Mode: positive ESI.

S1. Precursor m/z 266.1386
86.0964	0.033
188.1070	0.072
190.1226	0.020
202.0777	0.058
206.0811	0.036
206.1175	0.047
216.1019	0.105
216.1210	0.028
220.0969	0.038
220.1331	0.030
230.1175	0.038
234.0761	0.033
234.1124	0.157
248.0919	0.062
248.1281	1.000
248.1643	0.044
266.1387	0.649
The ion is C14H20NO4+. It comes off at 3.2 min.

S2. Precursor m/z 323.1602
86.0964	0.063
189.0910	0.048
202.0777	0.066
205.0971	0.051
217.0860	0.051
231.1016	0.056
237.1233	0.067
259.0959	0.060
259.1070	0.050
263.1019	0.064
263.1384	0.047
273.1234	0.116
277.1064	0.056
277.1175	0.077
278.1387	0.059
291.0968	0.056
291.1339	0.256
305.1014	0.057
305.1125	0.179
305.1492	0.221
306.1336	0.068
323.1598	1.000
The ion is C16H23N2O5+. It comes off at 3.2 min.

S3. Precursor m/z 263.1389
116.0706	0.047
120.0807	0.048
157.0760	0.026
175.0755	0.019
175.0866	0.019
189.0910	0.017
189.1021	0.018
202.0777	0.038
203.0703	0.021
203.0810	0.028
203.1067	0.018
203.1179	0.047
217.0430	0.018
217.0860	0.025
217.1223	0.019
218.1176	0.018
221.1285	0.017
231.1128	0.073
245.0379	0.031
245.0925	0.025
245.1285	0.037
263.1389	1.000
Best ion formula, uncertain: C14H19N2O3+. It comes off at 3.2 min.

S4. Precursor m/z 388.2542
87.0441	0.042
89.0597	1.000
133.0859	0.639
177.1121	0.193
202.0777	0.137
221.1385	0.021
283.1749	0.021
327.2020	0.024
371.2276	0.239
[M+NH4]+ of C16H34O9: Octaethylene glycol, OCCOCCOCCOCCOCCOCCOCCOCCO. Likely class: Organooxygen compounds. It comes off at 3.2 min.
Ranked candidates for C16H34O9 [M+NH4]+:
Octaethylene glycol, OCCOCCOCCOCCOCCOCCOCCOCCO, p=0.90
something else, p=0.10

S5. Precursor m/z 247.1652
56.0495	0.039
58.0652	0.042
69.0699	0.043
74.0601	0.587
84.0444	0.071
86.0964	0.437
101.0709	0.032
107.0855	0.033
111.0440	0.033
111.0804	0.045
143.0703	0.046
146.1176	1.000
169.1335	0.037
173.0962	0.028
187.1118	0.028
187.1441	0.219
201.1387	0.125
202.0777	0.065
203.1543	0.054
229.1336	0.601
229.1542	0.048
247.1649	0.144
Likely formula C11H22N2O4 ([M+H]+, ion C11H23N2O4+). Likely class: Carboxylic acids and derivatives. It comes off at 3.3 min.
Ranked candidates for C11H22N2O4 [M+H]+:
COC(=O)C(CC(C)C)NC(=O)C(N)C(C)O (in silico), p=0.10
CCC(C)C(NC(=O)C(N)C(C)O)C(=O)OC (in silico), p=0.03
something else, p=0.87

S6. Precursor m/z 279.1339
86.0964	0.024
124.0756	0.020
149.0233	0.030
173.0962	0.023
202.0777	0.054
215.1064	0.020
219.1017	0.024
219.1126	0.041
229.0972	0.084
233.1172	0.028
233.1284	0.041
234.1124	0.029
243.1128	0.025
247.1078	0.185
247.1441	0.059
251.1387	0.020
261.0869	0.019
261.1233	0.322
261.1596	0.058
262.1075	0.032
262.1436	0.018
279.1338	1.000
Best ion formula, uncertain: C14H19N2O4+. It comes off at 3.3 min.

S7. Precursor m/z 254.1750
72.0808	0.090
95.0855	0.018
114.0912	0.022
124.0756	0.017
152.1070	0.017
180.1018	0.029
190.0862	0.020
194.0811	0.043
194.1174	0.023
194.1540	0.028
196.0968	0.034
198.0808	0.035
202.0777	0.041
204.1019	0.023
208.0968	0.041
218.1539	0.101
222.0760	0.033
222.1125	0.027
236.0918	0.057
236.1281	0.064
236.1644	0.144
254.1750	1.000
The ion is C14H24NO3+. It comes off at 3.3 min.

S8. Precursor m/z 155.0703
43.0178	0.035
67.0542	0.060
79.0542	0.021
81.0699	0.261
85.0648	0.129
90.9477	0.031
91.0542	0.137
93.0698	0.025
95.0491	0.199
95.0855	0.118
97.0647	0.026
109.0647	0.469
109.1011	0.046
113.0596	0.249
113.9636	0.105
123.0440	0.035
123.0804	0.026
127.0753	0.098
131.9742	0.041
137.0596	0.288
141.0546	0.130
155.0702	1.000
The ion is C8H11O3+. It comes off at 3.3 min.

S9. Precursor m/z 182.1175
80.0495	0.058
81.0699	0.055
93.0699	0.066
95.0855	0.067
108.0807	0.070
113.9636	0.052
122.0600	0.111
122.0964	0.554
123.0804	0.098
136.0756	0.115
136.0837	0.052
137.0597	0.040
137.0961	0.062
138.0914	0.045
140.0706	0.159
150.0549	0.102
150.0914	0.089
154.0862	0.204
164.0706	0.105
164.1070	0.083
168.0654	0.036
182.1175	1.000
The ion is C10H16NO2+. Possibly formed in the source. It comes off at 3.3 min.

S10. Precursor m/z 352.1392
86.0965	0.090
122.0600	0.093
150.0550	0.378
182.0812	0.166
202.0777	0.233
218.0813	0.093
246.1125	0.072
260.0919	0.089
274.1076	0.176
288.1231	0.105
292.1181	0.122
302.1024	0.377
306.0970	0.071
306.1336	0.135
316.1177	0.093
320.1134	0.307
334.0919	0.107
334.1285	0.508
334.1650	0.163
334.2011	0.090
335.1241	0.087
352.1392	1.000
Likely formula C17H21NO7 ([M+H]+, ion C17H22NO7+). It comes off at 3.3 min.

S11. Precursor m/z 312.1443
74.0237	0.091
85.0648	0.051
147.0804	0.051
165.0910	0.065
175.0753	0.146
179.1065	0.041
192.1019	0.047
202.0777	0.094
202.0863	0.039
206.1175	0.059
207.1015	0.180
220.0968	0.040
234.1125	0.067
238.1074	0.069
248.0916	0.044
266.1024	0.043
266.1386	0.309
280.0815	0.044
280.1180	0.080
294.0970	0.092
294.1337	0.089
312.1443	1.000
Likely formula C15H21NO6 ([M+H]+, ion C15H22NO6+). It comes off at 3.3 min.
Ranked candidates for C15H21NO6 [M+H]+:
Domoic acid, CC(=CC=CC(C)C(=O)O)C1CNC(C(=O)O)C1CC(=O)O, p=0.21
something else, p=0.79

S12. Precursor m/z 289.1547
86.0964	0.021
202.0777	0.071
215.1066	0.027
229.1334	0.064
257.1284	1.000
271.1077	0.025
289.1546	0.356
The ion is C16H21N2O3+. It comes off at 3.4 min.

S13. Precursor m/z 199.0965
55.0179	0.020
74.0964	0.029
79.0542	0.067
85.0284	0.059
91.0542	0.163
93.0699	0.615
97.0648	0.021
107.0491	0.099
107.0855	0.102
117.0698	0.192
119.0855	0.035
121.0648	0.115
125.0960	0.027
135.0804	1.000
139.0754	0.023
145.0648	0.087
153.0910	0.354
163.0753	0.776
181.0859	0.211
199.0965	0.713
Likely formula C10H14O4 ([M+H]+, ion C10H15O4+). It comes off at 3.4 min.

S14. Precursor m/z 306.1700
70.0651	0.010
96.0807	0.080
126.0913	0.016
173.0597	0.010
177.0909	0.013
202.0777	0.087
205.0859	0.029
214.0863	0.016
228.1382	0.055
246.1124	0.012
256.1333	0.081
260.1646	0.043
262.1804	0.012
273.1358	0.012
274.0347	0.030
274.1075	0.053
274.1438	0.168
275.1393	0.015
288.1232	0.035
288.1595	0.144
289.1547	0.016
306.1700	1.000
Likely formula C17H23NO4 ([M+H]+, ion C17H24NO4+). It comes off at 3.4 min.
Ranked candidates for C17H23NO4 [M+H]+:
COC1CC=C2CCN3CCCC4(O)COC(=O)C=C4C23C1, p=0.21
COC1CC=C2CCN3CCCC4(CO)OC(=O)C=C4C23C1, p=0.06
CCC1=CC2CC3(OC(=O)C=C13)C1CCC(C(OC)OC)N21, p=0.04
COC(=O)CCC1CC2=CC(=O)OC23CC1N1CCCCC13 (in silico), p=0.03
something else, p=0.66

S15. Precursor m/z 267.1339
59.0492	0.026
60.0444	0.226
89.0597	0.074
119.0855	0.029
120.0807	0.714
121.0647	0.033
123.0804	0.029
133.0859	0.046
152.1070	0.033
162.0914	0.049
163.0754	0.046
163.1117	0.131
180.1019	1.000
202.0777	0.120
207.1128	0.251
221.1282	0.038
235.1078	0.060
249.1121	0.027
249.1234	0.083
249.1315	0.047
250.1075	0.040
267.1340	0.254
Likely formula C13H18N2O4 ([M+H]+, ion C13H19N2O4+). Likely class: Carboxylic acids and derivatives. It comes off at 3.4 min.
Ranked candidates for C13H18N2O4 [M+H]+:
COC(=O)C(Cc1ccccc1)NC(=O)C(N)CO (in silico), p=0.19
COC(=O)C(Cc1ccccc1)NC(=O)C(O)CN, p=0.04
something else, p=0.77

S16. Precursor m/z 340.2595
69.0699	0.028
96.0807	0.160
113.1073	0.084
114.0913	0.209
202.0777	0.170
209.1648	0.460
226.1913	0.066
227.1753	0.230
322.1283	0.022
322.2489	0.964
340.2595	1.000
The ion is C18H34N3O3+. Likely class: Lactams. It comes off at 3.4 min.

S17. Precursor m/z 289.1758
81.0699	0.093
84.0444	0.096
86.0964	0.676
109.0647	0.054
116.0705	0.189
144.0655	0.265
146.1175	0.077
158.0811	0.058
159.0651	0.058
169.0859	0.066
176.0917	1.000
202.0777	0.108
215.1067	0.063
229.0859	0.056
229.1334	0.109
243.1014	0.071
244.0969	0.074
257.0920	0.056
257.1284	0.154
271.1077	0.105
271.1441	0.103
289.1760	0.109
Likely formula C13H24N2O5 ([M+H]+, ion C13H25N2O5+). Likely class: Carboxylic acids and derivatives. It comes off at 3.4 min.

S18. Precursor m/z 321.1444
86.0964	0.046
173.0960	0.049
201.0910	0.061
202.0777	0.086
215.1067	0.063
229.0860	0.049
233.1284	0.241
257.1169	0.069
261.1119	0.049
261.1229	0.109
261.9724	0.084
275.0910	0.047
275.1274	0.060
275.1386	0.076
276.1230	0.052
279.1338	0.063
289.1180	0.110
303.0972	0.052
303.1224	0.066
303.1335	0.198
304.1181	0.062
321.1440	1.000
The ion is C16H21N2O5+. It comes off at 3.4 min.

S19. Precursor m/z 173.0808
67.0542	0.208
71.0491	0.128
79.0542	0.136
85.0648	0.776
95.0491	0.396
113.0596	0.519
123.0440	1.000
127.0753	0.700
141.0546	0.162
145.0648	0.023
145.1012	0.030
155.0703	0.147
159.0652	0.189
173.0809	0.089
The ion is C8H13O4+. It comes off at 3.5 min.

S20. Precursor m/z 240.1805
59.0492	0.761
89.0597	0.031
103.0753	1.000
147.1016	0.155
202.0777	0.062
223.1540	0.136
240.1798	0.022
[M+NH4]+ of C10H22O5: Tetraglyme, COCCOCCOCCOCCOC. Likely class: Organooxygen compounds. It comes off at 3.5 min.
Ranked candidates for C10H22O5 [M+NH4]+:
Tetraglyme, COCCOCCOCCOCCOC, p=0.99
something else, p=0.01

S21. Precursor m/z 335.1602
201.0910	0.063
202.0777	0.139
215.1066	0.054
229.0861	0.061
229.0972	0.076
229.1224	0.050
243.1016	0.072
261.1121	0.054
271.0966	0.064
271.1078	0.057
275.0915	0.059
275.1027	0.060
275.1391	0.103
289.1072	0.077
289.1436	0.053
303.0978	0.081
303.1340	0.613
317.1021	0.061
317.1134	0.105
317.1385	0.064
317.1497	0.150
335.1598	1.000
Best ion formula, uncertain: C17H23N2O5+. Another ion of the same compound would help confirm this. It comes off at 3.5 min.

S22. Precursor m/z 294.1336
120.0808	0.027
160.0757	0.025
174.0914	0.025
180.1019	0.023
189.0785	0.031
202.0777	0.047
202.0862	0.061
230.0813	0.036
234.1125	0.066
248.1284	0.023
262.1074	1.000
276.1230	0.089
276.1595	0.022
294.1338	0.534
Likely formula C15H19NO5 ([M+H]+, ion C15H20NO5+). It comes off at 3.5 min.

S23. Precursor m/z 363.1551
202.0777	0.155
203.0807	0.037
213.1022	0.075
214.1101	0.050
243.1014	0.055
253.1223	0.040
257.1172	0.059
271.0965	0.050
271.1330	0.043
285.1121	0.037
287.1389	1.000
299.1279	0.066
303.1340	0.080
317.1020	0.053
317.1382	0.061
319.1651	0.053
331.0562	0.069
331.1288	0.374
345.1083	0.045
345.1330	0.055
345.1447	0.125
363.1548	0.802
The ion is C18H23N2O6+. It comes off at 3.5 min.

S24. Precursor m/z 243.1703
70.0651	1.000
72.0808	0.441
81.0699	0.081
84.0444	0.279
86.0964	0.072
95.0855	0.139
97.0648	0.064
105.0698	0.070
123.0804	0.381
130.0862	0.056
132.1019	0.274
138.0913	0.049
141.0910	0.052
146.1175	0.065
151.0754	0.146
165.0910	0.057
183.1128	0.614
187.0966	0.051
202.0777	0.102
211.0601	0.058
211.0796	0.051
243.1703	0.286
Likely formula C12H22N2O3 ([M+H]+, ion C12H23N2O3+). Likely class: Carboxylic acids and derivatives. It comes off at 3.5 min.

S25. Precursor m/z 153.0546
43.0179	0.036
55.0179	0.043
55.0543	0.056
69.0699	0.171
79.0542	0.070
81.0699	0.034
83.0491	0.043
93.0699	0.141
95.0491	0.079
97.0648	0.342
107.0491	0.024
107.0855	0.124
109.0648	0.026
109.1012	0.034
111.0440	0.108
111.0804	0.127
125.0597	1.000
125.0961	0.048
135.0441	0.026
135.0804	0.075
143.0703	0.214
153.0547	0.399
The ion is C8H9O3+. It comes off at 3.5 min.

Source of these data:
Acquired on: Orbitrap Exploris 120
Preparation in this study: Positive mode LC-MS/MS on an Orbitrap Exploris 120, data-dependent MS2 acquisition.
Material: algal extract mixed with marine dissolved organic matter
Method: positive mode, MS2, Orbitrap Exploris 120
Title: DOM Interlab LCMS Study - Lab 19
MassIVE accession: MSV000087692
